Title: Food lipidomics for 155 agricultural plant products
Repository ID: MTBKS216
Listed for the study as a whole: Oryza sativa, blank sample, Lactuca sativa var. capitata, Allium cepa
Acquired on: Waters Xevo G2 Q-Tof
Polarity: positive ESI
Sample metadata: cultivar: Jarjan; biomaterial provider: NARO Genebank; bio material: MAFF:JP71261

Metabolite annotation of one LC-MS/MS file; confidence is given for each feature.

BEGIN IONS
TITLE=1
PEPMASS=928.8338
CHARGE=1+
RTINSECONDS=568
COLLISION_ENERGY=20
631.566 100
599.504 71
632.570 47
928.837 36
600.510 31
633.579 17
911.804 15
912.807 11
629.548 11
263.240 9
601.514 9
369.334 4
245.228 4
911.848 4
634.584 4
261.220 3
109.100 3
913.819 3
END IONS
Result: triacylglycerol; TG 56:4; C59H106O6; [M+NH4]+.
Annotated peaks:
928.837 C59H110NO6+ (precursor)
912.807 C58H106NO6+ (CH4 lost)
911.804 C59H107O6+ (NH3 lost)
633.579 C41H77O4+
631.566 C41H75O4+
629.548 C41H73O4+
599.504 C39H67O4+
369.334 C23H45O3+
245.228 C18H29+

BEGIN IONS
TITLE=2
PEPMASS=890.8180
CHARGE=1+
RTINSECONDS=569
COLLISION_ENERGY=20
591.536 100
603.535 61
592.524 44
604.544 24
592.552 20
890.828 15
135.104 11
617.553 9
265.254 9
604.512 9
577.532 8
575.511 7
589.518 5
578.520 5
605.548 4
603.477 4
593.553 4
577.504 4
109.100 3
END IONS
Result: [M+NH4]+ of TG 53:2, C56H104O6 (rule-based lipid annotation).
Annotated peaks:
890.828 C56H108NO6+ (precursor)
617.553 C40H73O4+
604.544 C39H72O4+•
603.535 C39H71O4+
591.536 C38H71O4+
589.518 C38H69O4+
265.254 C18H33O+
135.104 C9H13N+•

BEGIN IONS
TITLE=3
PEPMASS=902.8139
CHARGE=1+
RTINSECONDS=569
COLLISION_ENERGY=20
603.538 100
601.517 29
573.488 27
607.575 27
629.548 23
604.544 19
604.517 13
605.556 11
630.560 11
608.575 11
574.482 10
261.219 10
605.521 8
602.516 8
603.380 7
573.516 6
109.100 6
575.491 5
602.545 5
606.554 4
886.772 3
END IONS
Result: Level 3: TG 54:3 | C57H104O6 | [M+NH4]+. Only the total of carbons and double bonds is known.
Annotated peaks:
630.560 C41H74O4+•
629.548 C41H73O4+
603.538 C39H71O4+
602.516 C38H68NO4+
601.517 C39H69O4+
574.482 C36H64NO4+
573.488 C37H65O4+
109.100 C8H13+

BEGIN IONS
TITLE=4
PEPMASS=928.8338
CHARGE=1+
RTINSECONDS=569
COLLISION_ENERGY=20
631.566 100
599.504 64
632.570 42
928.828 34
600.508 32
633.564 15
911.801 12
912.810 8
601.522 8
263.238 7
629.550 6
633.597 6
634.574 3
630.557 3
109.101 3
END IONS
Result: [M+NH4]+ of TG 56:4, C59H106O6 (rule-based lipid annotation).
Annotated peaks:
928.828 C59H110NO6+ (precursor)
911.801 C59H107O6+ (NH3 lost)
631.566 C41H75O4+
629.550 C41H73O4+
601.522 C39H69O4+
599.504 C39H67O4+
263.238 C18H31O+

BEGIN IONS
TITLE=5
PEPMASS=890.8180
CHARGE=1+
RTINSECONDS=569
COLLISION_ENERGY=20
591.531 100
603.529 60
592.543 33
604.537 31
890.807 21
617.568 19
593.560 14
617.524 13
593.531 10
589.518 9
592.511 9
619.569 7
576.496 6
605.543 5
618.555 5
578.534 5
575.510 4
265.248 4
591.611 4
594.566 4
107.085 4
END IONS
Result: triacylglycerol; TG 53:2; C56H104O6; [M+NH4]+.
Annotated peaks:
890.807 C56H108NO6+ (precursor)
619.569 C40H75O4+
617.568 C37H77O6+
591.531 C38H71O4+
589.518 C38H69O4+
576.496 C36H66NO4+

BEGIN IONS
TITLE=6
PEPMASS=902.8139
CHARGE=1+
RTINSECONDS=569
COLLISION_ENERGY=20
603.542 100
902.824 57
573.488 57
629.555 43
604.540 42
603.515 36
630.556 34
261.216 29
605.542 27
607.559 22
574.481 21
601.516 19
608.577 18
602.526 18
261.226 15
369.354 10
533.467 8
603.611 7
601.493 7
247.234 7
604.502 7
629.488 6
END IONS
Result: Composition C57H108NO6+; not identified further. Class: Glycerolipids. (p = 0.97).
Annotated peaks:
902.824 C57H108NO6+ (precursor)
630.556 C41H74O4+•
629.555 C41H73O4+
605.542 C38H71NO4+•
604.540 C39H72O4+•
603.611 C41H79O2+
602.526 C39H70O4+•
601.516 C39H69O4+
574.481 C36H64NO4+
573.488 C37H65O4+
369.354 C27H45+

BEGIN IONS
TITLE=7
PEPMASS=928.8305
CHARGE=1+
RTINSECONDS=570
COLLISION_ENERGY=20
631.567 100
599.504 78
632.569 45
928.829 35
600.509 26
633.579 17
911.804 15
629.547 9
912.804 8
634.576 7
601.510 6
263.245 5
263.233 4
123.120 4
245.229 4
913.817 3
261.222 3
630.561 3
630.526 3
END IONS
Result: Lipid: TG 56:4 (C59H106O6, [M+NH4]+).
Annotated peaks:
928.829 C59H110NO6+ (precursor)
912.804 C58H106NO6+ (CH4 lost)
911.804 C59H107O6+ (NH3 lost)
634.576 C40H76NO4+
633.579 C41H77O4+
631.567 C41H75O4+
629.547 C41H73O4+
599.504 C39H67O4+

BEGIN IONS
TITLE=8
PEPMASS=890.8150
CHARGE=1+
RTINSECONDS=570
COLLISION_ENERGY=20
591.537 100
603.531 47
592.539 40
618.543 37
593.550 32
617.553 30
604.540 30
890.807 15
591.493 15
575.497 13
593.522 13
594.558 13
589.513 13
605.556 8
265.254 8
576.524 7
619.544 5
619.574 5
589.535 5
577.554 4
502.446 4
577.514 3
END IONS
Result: Composition C56H108NO6+; not identified further. Class: Glycerolipids. (p = 0.99).
Annotated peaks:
890.807 C56H108NO6+ (precursor)
618.543 C39H72NO4+
617.553 C40H73O4+
604.540 C39H72O4+•
603.531 C39H71O4+
593.550 C38H73O4+
591.537 C38H71O4+
577.554 C38H73O3+
576.524 C33H70NO6+
502.446 C29H60NO5+
265.254 C18H33O+

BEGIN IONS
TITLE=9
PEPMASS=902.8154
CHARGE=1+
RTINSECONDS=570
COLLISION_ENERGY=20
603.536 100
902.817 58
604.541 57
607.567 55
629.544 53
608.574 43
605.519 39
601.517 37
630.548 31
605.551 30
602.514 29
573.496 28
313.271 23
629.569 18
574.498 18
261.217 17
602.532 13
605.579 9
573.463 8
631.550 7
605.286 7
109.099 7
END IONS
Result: Composition C57H108NO6+; not identified further. Class: Glycerolipids. (p = 0.98).
Annotated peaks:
902.817 C57H108NO6+ (precursor)
630.548 C40H72NO4+
629.569 C38H77O6+
607.567 C39H75O4+
605.551 C39H73O4+
604.541 C39H72O4+•
603.536 C39H71O4+
602.532 C35H72NO6+
602.514 C38H68NO4+
601.517 C39H69O4+
574.498 C37H66O4+•

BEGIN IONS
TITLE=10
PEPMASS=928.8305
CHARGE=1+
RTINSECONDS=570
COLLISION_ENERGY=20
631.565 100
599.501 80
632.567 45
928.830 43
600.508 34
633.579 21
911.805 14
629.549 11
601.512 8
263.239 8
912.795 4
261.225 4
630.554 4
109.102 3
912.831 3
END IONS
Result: Level 3: TG 56:4 | C59H106O6 | [M+NH4]+.
Annotated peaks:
928.830 C59H110NO6+ (precursor)
912.795 C58H106NO6+ (CH4 lost)
911.805 C59H107O6+ (NH3 lost)
633.579 C41H77O4+
631.565 C41H75O4+
629.549 C41H73O4+
599.501 C39H67O4+
263.239 C18H31O+

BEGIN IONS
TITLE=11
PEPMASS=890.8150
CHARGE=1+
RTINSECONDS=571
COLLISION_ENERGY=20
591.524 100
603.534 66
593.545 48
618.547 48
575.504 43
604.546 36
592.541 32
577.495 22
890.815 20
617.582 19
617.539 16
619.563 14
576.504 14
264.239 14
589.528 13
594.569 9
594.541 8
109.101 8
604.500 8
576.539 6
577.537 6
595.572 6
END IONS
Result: Composition C56H108NO6+; not identified further. Class: Glycerolipids. (p = 0.95).
Annotated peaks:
890.815 C56H108NO6+ (precursor)
619.563 C40H75O4+
618.547 C39H72NO4+
617.582 C41H77O3+
617.539 C39H71NO4+•
604.546 C35H74NO6+
603.534 C39H71O4+
594.541 C37H72NO4+
591.524 C37H69NO4+•
576.539 C37H70NO3+
575.504 C37H67O4+
109.101 C8H13+

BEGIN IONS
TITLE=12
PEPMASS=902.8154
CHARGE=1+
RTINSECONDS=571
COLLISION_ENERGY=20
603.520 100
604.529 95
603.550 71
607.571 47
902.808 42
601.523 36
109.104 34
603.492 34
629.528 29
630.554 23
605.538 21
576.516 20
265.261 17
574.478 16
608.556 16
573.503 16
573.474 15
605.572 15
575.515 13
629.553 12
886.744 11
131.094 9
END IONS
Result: Composition C57H108NO6+; not identified further. Class: Glycerolipids. (p = 0.95).
Annotated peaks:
902.808 C57H108NO6+ (precursor)
630.554 C41H74O4+•
629.553 C41H73O4+
607.571 C39H75O4+
605.538 C38H71NO4+•
604.529 C38H70NO4+
603.520 C38H69NO4+•
601.523 C39H69O4+
576.516 C33H70NO6+
573.474 C36H63NO4+•

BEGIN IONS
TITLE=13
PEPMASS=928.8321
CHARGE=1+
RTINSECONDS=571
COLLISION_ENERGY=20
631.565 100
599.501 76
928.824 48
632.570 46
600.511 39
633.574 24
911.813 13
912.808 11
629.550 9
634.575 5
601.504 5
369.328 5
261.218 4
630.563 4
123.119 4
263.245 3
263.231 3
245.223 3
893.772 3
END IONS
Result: Composition C59H110NO6+; not identified further. Class: Glycerolipids. (p = 0.98).
Annotated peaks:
928.824 C59H110NO6+ (precursor)
912.808 C58H106NO6+ (CH4 lost)
911.813 C59H107O6+ (NH3 lost)
633.574 C40H75NO4+•
631.565 C41H75O4+
630.563 C37H76NO6+
629.550 C41H73O4+
600.511 C39H68O4+•
599.501 C39H67O4+

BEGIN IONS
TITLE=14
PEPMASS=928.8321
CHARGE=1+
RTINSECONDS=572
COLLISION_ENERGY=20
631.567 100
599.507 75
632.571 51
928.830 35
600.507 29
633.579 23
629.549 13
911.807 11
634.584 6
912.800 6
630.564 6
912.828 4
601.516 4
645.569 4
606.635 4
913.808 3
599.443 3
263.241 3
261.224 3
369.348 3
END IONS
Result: Lipid: TG 56:4 (C59H106O6, [M+NH4]+).
Annotated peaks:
928.830 C59H110NO6+ (precursor)
912.800 C58H106NO6+ (CH4 lost)
911.807 C59H107O6+ (NH3 lost)
633.579 C41H77O4+
632.571 C41H76O4+•
631.567 C41H75O4+
630.564 C37H76NO6+
629.549 C41H73O4+
601.516 C39H69O4+
600.507 C39H68O4+•
599.507 C39H67O4+

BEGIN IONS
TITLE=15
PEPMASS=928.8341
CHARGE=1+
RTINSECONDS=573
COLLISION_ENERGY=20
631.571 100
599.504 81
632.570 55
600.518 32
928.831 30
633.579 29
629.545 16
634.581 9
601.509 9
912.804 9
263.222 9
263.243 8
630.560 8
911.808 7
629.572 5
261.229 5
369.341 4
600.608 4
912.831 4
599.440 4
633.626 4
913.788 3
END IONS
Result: Composition C59H110NO6+; not identified further. Class: Glycerolipids. (p = 0.98).
Annotated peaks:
928.831 C59H110NO6+ (precursor)
912.804 C58H106NO6+ (CH4 lost)
911.808 C59H107O6+ (NH3 lost)
633.579 C41H77O4+
632.570 C41H76O4+•
631.571 C41H75O4+
629.572 C38H77O6+
600.608 C41H78NO+
600.518 C35H70NO6+
599.504 C39H67O4+
263.222 C14H31O4+

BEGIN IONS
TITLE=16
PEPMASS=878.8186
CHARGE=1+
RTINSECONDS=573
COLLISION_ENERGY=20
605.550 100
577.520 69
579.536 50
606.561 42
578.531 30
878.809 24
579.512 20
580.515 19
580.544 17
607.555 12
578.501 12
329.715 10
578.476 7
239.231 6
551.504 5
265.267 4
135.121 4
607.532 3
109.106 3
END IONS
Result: [M+NH4]+ of TG 52:1, C55H104O6 (rule-based lipid annotation).
Annotated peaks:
878.809 C55H108NO6+ (precursor)
605.550 C39H73O4+
579.536 C37H71O4+
577.520 C37H69O4+
551.504 C35H67O4+

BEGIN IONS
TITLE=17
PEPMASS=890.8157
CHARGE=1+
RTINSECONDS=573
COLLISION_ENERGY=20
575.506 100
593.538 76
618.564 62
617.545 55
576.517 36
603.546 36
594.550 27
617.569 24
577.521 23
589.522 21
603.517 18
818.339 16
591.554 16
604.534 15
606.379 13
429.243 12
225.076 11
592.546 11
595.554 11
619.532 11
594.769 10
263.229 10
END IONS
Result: Composition C56H108NO6+; not identified further. Class: Glycerolipids. (p = 0.96).
Annotated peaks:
619.532 C39H71O5+
618.564 C36H76NO6+
617.569 C37H77O6+
604.534 C38H70NO4+
594.550 C37H72NO4+
589.522 C38H69O4+
577.521 C37H69O4+
576.517 C33H70NO6+
575.506 C37H67O4+
225.076 C11H13O5+

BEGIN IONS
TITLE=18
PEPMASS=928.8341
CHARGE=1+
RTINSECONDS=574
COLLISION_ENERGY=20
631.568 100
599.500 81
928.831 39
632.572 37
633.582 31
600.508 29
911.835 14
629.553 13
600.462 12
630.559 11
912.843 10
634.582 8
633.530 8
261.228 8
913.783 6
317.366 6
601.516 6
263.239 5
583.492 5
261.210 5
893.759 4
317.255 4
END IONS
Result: [M+NH4]+ of TG 56:4, C59H106O6 (rule-based lipid annotation).
Annotated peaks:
928.831 C59H110NO6+ (precursor)
911.835 C59H109NO5+•
633.582 C41H77O4+
631.568 C41H75O4+
630.559 C41H74O4+•
629.553 C41H73O4+
601.516 C39H69O4+
600.508 C39H68O4+•
599.500 C39H67O4+
583.492 C35H67O6+
263.239 C18H31O+

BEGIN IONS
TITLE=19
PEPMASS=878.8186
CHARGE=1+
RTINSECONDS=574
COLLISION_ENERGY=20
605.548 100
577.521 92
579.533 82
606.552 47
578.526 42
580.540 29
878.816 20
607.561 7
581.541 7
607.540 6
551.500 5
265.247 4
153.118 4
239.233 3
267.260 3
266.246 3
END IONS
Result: Level 3: TG 52:1 | C55H104O6 | [M+NH4]+. Only the total of carbons and double bonds is known.
Annotated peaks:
878.816 C55H108NO6+ (precursor)
605.548 C39H73O4+
579.533 C37H71O4+
577.521 C37H69O4+
551.500 C35H67O4+

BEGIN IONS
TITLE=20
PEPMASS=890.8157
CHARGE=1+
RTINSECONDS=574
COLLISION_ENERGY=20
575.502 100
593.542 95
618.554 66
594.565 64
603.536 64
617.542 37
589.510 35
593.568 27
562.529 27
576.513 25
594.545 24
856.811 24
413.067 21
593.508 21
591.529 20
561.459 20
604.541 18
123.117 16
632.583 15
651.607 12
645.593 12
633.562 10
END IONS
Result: Composition C56H108NO6+; not identified further. Class: Glycerolipids. (p = 0.95).
Annotated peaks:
632.583 C37H78NO6+
618.554 C40H74O4+•
617.542 C39H71NO4+•
603.536 C39H71O4+
589.510 C37H67NO4+•
576.513 C37H68O4+•
575.502 C37H67O4+
123.117 C9H15+

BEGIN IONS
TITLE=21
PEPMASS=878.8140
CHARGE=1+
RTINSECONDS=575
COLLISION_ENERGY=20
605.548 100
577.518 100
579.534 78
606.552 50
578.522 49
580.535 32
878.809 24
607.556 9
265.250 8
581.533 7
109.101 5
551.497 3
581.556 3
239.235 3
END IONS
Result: Lipid: TG 52:1 (C55H104O6, [M+NH4]+).
Annotated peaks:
878.809 C55H108NO6+ (precursor)
605.548 C39H73O4+
579.534 C37H71O4+
577.518 C37H69O4+
109.101 C8H13+

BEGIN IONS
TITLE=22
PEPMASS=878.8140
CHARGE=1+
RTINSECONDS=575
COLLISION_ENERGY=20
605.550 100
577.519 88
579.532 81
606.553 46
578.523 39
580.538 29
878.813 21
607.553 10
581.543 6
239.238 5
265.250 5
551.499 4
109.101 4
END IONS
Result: triacylglycerol; TG 52:1; C55H104O6; [M+NH4]+.
Annotated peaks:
878.813 C55H108NO6+ (precursor)
605.550 C39H73O4+
579.532 C37H71O4+
577.519 C37H69O4+
239.238 C16H31O+

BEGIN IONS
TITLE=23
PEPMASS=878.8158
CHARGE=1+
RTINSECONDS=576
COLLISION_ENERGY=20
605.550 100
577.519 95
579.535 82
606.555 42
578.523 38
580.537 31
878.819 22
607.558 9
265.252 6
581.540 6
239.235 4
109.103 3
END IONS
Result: [M+NH4]+ of TG 52:1, C55H104O6 (rule-based lipid annotation).
Annotated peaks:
878.819 C55H108NO6+ (precursor)
605.550 C39H73O4+
579.535 C37H71O4+
577.519 C37H69O4+
265.252 C18H33O+

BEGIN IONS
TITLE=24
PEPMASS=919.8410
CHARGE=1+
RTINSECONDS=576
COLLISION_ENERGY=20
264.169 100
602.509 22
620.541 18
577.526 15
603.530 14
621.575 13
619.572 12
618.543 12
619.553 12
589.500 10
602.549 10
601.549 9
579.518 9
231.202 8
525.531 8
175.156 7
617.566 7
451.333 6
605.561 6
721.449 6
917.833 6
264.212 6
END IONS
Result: Composition C57H111N2O6+; not identified further. Another ion of the same compound would help confirm this. (p = 0.93).
Annotated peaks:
620.541 C39H72O5+•
619.553 C39H73NO4+•
618.543 C39H72NO4+
617.566 C39H73N2O3+
605.561 C38H73N2O3+
603.530 C34H71N2O6+
602.549 C39H72NO3+
601.549 C35H73N2O5+
577.526 C36H69N2O3+

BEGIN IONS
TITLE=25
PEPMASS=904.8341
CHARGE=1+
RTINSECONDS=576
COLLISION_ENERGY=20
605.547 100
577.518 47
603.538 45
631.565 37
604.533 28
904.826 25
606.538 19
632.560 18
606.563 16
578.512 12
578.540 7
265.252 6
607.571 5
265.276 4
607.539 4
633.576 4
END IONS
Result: Composition C57H110NO6+; not identified further. Class: Glycerolipids. (p = 1.00).
Annotated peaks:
904.826 C57H110NO6+ (precursor)
632.560 C40H74NO4+
631.565 C41H75O4+
605.547 C39H73O4+
604.533 C38H70NO4+
603.538 C39H71O4+
578.512 C36H68NO4+
577.518 C37H69O4+
265.252 C18H33O+
